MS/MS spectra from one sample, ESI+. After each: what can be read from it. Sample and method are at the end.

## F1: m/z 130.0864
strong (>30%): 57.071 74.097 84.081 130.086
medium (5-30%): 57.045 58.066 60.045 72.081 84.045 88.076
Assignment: C6H12NO2+; most likely C6H11NO2 as [M+H]+. No structure assigned. Confidence 0.90. Retention time: 2 s. Energy setting: 30.
Annotated peaks: 57.071 C4H9+ loss of C2H3NO2; 58.066 C3H8N+ loss of C3H4O2; 60.045 C2H6NO+ loss of C4H6O; 72.081 C4H10N+ loss of C2H2O2; 74.097 C4H12N+ loss of C2O2; 84.045 C4H6NO+ loss of C2H6O; 84.081 C5H10N+ loss of CH2O2; 88.076 C4H10NO+ loss of C2H2O; 130.086 C6H12NO2+ precursor
Ranked candidates for C6H11NO2 [M+H]+: N-(2-methylpropyl)-2-oxoacetamide, CC(C)CNC(=O)C=O: 0.06; Pipecolic acid, O=C(O)C1CCCCN1: 0.05; something else: 0.89

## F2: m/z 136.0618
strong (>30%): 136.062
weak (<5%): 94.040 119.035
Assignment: Ion formula C5H6N5+; adduct and structure open. Confidence 1.00. Retention time: 4 s. Energy setting: 30.
Annotated peaks: 94.040 C4H4N3+ loss of CH2N2; 119.035 C5H3N4+ loss of NH3; 136.062 C5H6N5+ precursor

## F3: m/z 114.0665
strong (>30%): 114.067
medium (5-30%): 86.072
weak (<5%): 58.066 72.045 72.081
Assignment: C4H8N3O+; most likely C4H7N3O as [M+H]+. No structure assigned. Confidence 0.90. Retention time: 6 s. Energy setting: 30.
Annotated peaks: 58.066 C3H8N+ loss of CN2O; 72.045 C3H6NO+ loss of CH2N2; 86.072 C3H8N3+ loss of CO; 114.067 C4H8N3O+ precursor
Ranked candidates for C4H7N3O [M+H]+: Creatinine, Cn1cc(O)nc1N: 0.16; something else: 0.84

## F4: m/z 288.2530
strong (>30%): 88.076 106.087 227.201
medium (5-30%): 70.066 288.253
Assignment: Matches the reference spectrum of Lauryl diethanolamide. Formula C16H33NO3, ion [M+H]+, structure CCCCCCCCCCCC(=O)N(CCO)CCO. Chain, branch and double-bond positions are not determined. Retention time: 8 s. Energy setting: 30.
Annotated peaks: 70.066 C4H8N+; 88.076 C4H10NO+; 106.087 C4H12NO2+; 227.201 C14H27O2+ loss of C2H7NO; 288.253 C16H34NO3+ precursor

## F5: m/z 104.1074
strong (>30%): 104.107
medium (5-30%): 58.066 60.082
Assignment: C5H14NO, seen as [M]+; assigned to Choline, C[N+](C)(C)CCO. Confidence 0.93. Retention time: 12 s. Energy setting: 30.
Annotated peaks: 58.066 C3H8N+ dimethyliminium; 60.082 C3H10N+ protonated trimethylamine; 104.107 C5H14NO+ precursor
Ranked candidates for C5H14NO [M]+: Choline, C[N+](C)(C)CCO: 0.93; something else: 0.07

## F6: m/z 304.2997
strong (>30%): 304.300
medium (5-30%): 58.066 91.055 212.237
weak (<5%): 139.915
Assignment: Ion formula C21H38N+; adduct and structure open. Likely class: Benzene and substituted derivatives. Confidence 1.00. Retention time: 20 s. Energy setting: 30.
Annotated peaks: 58.066 C3H8N+; 91.055 C7H7+; 212.237 C14H30N+ loss of C7H8; 304.300 C21H38N+ precursor

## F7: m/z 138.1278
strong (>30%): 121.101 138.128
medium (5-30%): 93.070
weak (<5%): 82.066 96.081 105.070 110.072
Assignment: Ion formula C9H16N+; adduct and structure open. Confidence 1.00. Retention time: 21 s. Energy setting: 30.
Annotated peaks: 82.066 C5H8N+ loss of C4H8; 93.070 C7H9+ loss of C2H7N; 96.081 C6H10N+ loss of C3H6; 121.101 C9H13+ loss of NH3; 138.128 C9H16N+ precursor

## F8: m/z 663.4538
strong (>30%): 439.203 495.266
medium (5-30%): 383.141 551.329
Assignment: Neutral formula C42H63O4P ([M+H]+); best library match Tris(2,4-di-tert-butylphenyl)phosphate, SMILES CC(C)(C)c1ccc(OP(=O)(Oc2ccc(C(C)(C)C)cc2C(C)(C)C)Oc2ccc(C(C)(C)C)cc2C(C)(C)C)c(C(C)(C)C)c1. Retention time: 25 s. Energy setting: 30.
Annotated peaks: 383.141 C22H24O4P+; 439.203 C26H32O4P+; 495.266 C30H40O4P+; 551.329 C34H48O4P+

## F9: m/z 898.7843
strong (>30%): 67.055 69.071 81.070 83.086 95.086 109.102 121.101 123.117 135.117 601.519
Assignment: [M+NH4]+ of TG 54:5, C57H100O6 (rule-based lipid annotation). Retention time: 26 s. Energy setting: 30.
Annotated peaks: 67.055 C5H7+; 69.071 C5H9+; 81.070 C6H9+; 83.086 C6H11+; 95.086 C7H11+; 109.102 C8H13+; 121.101 C9H13+; 123.117 C9H15+; 135.117 C10H15+; 601.519 C39H69O4+

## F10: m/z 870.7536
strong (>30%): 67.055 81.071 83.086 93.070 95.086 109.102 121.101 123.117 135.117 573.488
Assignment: triacylglycerol; TG 52:5; C55H96O6; [M+NH4]+. Retention time: 27 s. Energy setting: 30.
Annotated peaks: 67.055 C5H7+; 81.071 C6H9+; 83.086 C6H11+; 93.070 C7H9+; 95.086 C7H11+; 109.102 C8H13+; 121.101 C9H13+; 123.117 C9H15+; 135.117 C10H15+; 573.488 C37H65O4+

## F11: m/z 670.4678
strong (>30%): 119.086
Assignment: Tentative composition C40H64NO7+. Confidence 0.77. Retention time: 27 s. Energy setting: 30.
Annotated peaks: 119.086 C9H11+

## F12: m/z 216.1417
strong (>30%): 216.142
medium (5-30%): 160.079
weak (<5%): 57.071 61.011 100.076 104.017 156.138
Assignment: Ion formula C11H22NOS+; adduct and structure open. Confidence 0.99. Retention time: 28 s. Energy setting: 30.
Annotated peaks: 57.071 C4H9+; 61.011 C2H5S+; 100.076 C5H10NO+; 104.017 C3H6NOS+; 156.138 C9H18NO+ loss of C2H4S; 160.079 C7H14NOS+ loss of C4H8; 216.142 C11H22NOS+ precursor

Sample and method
Organism or sample type: Mus musculus
Mass spectrometer: Thermo Q Exactive HF-X Orbitrap
Study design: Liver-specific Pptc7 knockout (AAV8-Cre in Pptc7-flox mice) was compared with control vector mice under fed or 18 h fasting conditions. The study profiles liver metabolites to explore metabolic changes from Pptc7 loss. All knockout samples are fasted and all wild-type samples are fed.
Run details: extract: acetonitrile/methanol/water 4/4/2; treatment: fed (control); genotype: wild type; material: Liver; method: HILIC positive mode
Dataset: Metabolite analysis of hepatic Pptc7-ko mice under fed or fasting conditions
